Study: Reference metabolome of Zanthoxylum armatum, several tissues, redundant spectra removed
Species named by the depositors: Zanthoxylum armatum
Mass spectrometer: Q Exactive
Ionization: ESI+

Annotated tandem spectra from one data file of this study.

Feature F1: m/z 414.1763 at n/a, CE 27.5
(69.0344, 3); (85.0291, 5) C4H5O2+; (88.0400, 6) C3H6NO2+; (121.0288, 4) C7H5O2+; (128.0709, 3); (137.0599, 10) C8H9O2+; (161.0600, 7) C10H9O2+; (175.0757, 5) C11H11O2+; (177.0915, 4) C11H13O2+; (203.0706, 4) C12H11O3+; (206.1179, 13) C12H16NO2+; (221.0812, 3); (252.1234, 100) C13H18NO4+; (414.1764, 12) precursor
Annotation: C19H28NO9+; most likely C19H27NO9 as [M+H]+. No structure assigned. Estimated probability 0.92.

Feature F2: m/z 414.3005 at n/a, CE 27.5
(67.0551, 26) C5H7+; (72.0816, 48) C4H10N+; (79.0550, 53) C6H7+; (81.0706, 30) C6H9+; (91.0549, 33) C7H7+; (93.0706, 30) C7H9+; (105.0704, 51) C8H9+; (107.0861, 47) C8H11+; (119.0860, 30) C9H11+; (147.1172, 27) C11H15+; (151.1121, 27) C10H15O+; (246.1855, 62) C16H24NO+; (264.1957, 27) C16H26NO2+; (396.2902, 100) C26H38NO2+
Annotation: Composition C26H40NO3+; not identified further. Estimated probability 1.00.

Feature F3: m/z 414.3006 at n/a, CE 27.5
(67.0551, 31) C5H7+; (72.0816, 100) C4H10N+; (79.0551, 51) C6H7+; (81.0706, 61) C6H9+; (91.0549, 48) C7H7+; (93.0705, 33) C7H9+; (105.0705, 55) C8H9+; (107.0860, 41) C8H11+; (119.0860, 54) C9H11+; (133.1015, 29) C10H13+; (169.1014, 29) C13H13+; (208.1338, 55) C12H18NO2+; (239.1798, 32) C18H23+; (396.2899, 93) C26H38NO2+
Annotation: Composition C26H40NO3+; not identified further. Estimated probability 0.98.

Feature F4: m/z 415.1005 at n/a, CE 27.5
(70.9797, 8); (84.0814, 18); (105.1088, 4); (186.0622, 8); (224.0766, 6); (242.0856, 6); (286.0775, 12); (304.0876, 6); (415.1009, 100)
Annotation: Unknown.

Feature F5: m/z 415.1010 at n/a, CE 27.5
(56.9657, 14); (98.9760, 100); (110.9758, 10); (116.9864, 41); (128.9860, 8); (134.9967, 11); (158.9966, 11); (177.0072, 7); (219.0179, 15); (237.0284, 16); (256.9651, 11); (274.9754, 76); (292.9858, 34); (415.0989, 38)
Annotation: No confident match or formula.

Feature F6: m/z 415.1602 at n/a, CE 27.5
(69.0344, 34) C4H5O+; (81.0343, 32) C5H5O+; (85.0291, 73) C4H5O2+; (87.0083, 30) C3H3O3+; (97.0291, 26) C5H5O2+; (107.0497, 59) C7H7O+; (109.0289, 30) C6H5O2+; (109.0652, 22) C7H9O+; (121.0652, 56) C8H9O+; (121.1016, 32) C9H13+; (127.0394, 50) C6H7O3+; (149.0963, 100) C10H13O+; (167.1071, 26) C10H15O2+; (283.0602, 33) C16H11O5+
Annotation: C19H27O10+; most likely C19H26O10 as [M+H]+. No structure assigned. Estimated probability 0.97.

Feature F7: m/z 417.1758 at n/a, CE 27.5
(69.0343, 18) C4H5O+; (81.0342, 17) C5H5O+; (81.0706, 13) C6H9+; (85.0291, 26) C4H5O2+; (87.0082, 9) C3H3O3+; (107.0861, 12) C8H11+; (109.0288, 15) C6H5O2+; (109.0652, 100) C7H9O+; (109.1015, 12) C8H13+; (123.1172, 14) C9H15+; (127.0393, 32) C6H7O3+; (151.1119, 34) C10H15O+; (167.0706, 16) C9H11O3+; (169.1225, 74) C10H17O2+
Annotation: C19H29O10+; most likely C19H28O10 as [M+H]+. No structure assigned. Class: Prenol lipids. Estimated probability 0.90.

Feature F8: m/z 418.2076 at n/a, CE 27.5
(69.0344, 25) C4H5O+; (81.0343, 16) C5H5O+; (85.0291, 73) C4H5O2+; (87.0084, 26) C3H3O3+; (91.0549, 19) C7H7+; (93.0705, 100) C7H9+; (97.0290, 25) C5H5O2+; (105.0188, 45) C3H5O4+; (107.0860, 85) C8H11+; (109.0288, 24) C6H5O2+; (127.0393, 59) C6H7O3+; (135.1171, 88) C10H15+; (145.0498, 32) C6H9O4+; (231.0502, 24) C9H11O7+
Annotation: C19H32NO9+; most likely C19H28O9 as [M+NH4]+. No structure assigned. Class: Prenol lipids. Estimated probability 0.96.

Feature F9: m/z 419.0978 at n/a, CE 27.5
(72.0816, 1); (79.0551, 2); (137.0236, 2); (185.0596, 1); (206.1541, 2); (213.0551, 2); (224.1648, 1); (241.0495, 1); (280.1913, 2); (287.0552, 100) C15H11O6+; (288.0588, 1); (401.2115, 2); (419.0972, 1) precursor
Annotation: Composition C20H19O10+; not identified further. Class: Flavonoids. Estimated probability 1.00.

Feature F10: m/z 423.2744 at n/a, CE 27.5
(67.0551, 48) C5H7+; (69.0707, 45) C5H9+; (81.0706, 92) C6H9+; (93.0706, 70) C7H9+; (95.0862, 100) C7H11+; (105.0704, 57) C8H9+; (107.0861, 60) C8H11+; (109.1017, 59) C8H13+; (119.0860, 65) C9H11+; (121.1016, 57) C9H13+; (133.1015, 50) C10H13+; (145.1014, 39) C11H13+; (147.1170, 47) C11H15+; (159.1171, 48) C12H15+
Annotation: Composition C24H39O6+; not identified further. Estimated probability 0.98.

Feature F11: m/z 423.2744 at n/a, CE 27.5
(67.0551, 77) C5H7+; (79.0550, 64) C6H7+; (81.0707, 100) C6H9+; (91.0548, 38) C7H7+; (93.0705, 76) C7H9+; (95.0861, 70) C7H11+; (97.0290, 63) C5H5O2+; (99.0446, 53) C5H7O2+; (107.0861, 42) C8H11+; (109.1016, 38) C8H13+; (123.0809, 88) C8H11O+; (127.0393, 60) C6H7O3+; (179.1432, 63) C12H19O+; (331.2632, 51) C22H35O2+
Annotation: Composition C24H39O6+; not identified further. Estimated probability 0.99.

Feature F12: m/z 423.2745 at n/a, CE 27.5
(67.0551, 100) C5H7+; (79.0550, 52) C6H7+; (81.0706, 81) C6H9+; (91.0548, 35) C7H7+; (93.0705, 63) C7H9+; (95.0861, 52) C7H11+; (97.0290, 76) C5H5O2+; (99.0446, 35) C5H7O2+; (105.0704, 30) C8H9+; (107.0861, 35) C8H11+; (109.1017, 45) C8H13+; (121.1015, 33) C9H13+; (135.1171, 29) C10H15+; (261.2220, 24) C18H29O+
Annotation: Composition C24H39O6+; not identified further. Estimated probability 0.98.

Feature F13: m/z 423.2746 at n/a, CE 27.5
(67.0551, 100) C5H7+; (69.0708, 38) C5H9+; (79.0550, 49) C6H7+; (81.0706, 99) C6H9+; (91.0549, 40) C7H7+; (93.0705, 80) C7H9+; (95.0862, 67) C7H11+; (105.0704, 45) C8H9+; (107.0860, 46) C8H11+; (109.1017, 53) C8H13+; (119.0859, 43) C9H11+; (131.0856, 34) C10H11+; (133.1013, 36) C10H13+; (159.1171, 35) C12H15+
Annotation: Composition C24H39O6+; not identified further. Estimated probability 0.99.

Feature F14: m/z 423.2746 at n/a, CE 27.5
(67.0552, 60) C5H7+; (69.0708, 38) C5H9+; (79.0550, 39) C6H7+; (81.0706, 100) C6H9+; (91.0550, 36) C7H7+; (93.0706, 77) C7H9+; (95.0862, 81) C7H11+; (105.0704, 53) C8H9+; (107.0860, 67) C8H11+; (109.1016, 75) C8H13+; (119.0860, 57) C9H11+; (121.1015, 50) C9H13+; (133.1015, 40) C10H13+; (135.1172, 36) C10H15+
Annotation: Composition C24H39O6+; not identified further. Estimated probability 0.99.

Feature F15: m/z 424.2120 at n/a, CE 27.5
(67.0551, 23) C5H7+; (72.0816, 14) C4H10N+; (79.0550, 25) C6H7+; (91.0549, 11) C7H7+; (105.0704, 20) C8H9+; (107.0860, 17) C8H11+; (139.0994, 7); (161.0599, 14) C10H9O2+; (187.0392, 100) C11H7O3+; (205.0498, 6) C11H9O4+; (246.1855, 14) C16H24NO+; (380.2221, 19) C24H30NO3+; (406.2015, 29) C25H28NO4+; (424.2121, 58) precursor
Annotation: Composition C25H30NO5+; not identified further. Estimated probability 1.00.

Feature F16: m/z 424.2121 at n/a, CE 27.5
(67.0551, 11) C5H7+; (72.0817, 9) C4H10N+; (79.0550, 15) C6H7+; (91.0549, 12) C7H7+; (105.0704, 18) C8H9+; (107.0860, 9) C8H11+; (145.1013, 9) C11H13+; (161.0599, 13) C10H9O2+; (187.0392, 100) C11H7O3+; (205.0499, 12) C11H9O4+; (246.1854, 7) C16H24NO+; (380.2222, 18) C24H30NO3+; (406.2015, 30) C25H28NO4+; (424.2123, 55) precursor
Annotation: Composition C25H30NO5+; not identified further. Estimated probability 1.00.

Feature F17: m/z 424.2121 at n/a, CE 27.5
(67.0551, 21) C5H7+; (71.0738, 6); (72.0816, 12) C4H10N+; (79.0550, 23) C6H7+; (91.0549, 12) C7H7+; (105.0704, 21) C8H9+; (107.0861, 16) C8H11+; (139.0994, 8); (161.0599, 12) C10H9O2+; (187.0392, 100) C11H7O3+; (246.1856, 18) C16H24NO+; (380.2221, 21) C24H30NO3+; (406.2014, 31) C25H28NO4+; (424.2122, 55) precursor
Annotation: Composition C25H30NO5+; not identified further. Estimated probability 1.00.

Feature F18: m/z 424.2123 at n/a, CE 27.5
(67.0551, 28) C5H7+; (72.0816, 39) C4H10N+; (79.0550, 40) C6H7+; (91.0549, 44) C7H7+; (105.0704, 55) C8H9+; (117.0703, 32) C9H9+; (131.0858, 32) C10H11+; (145.1014, 78) C11H13+; (147.1171, 35) C11H15+; (173.0236, 41); (246.1855, 53) C16H24NO+; (380.2223, 26) C24H30NO3+; (406.2018, 44) C25H28NO4+; (424.2122, 100) precursor
Annotation: Composition C25H30NO5+; not identified further. Estimated probability 0.95.

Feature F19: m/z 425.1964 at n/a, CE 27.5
(67.0550, 3); (122.0365, 5); (137.0599, 80) C8H9O2+; (143.0492, 3); (151.0393, 100) C8H7O3+; (165.0551, 4) C9H9O3+; (175.0757, 3); (261.0913, 3); (289.0857, 4); (311.1286, 3); (321.1128, 12) C20H17O4+; (327.1232, 4) C19H19O5+; (339.1234, 12) C20H19O5+; (357.1336, 37) C20H21O6+
Annotation: Composition C25H29O6+; not identified further. Estimated probability 0.99.

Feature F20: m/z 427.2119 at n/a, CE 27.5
(131.0495, 11) C9H7O+; (137.0599, 100) C8H9O2+; (151.0393, 11) C8H7O3+; (151.0755, 16) C9H11O2+; (163.0757, 13) C10H11O2+; (165.0550, 11) C9H9O3+; (175.0757, 13) C11H11O2+; (255.1383, 9) C17H19O2+; (283.0967, 10) C17H15O4+; (323.1279, 9) C20H19O4+; (338.1516, 17) C21H22O4+•; (391.1904, 11) C25H27O4+; (409.2015, 32) C25H29O5+; (427.2120, 21) precursor
Annotation: Composition C25H31O6+; not identified further. Estimated probability 1.00.
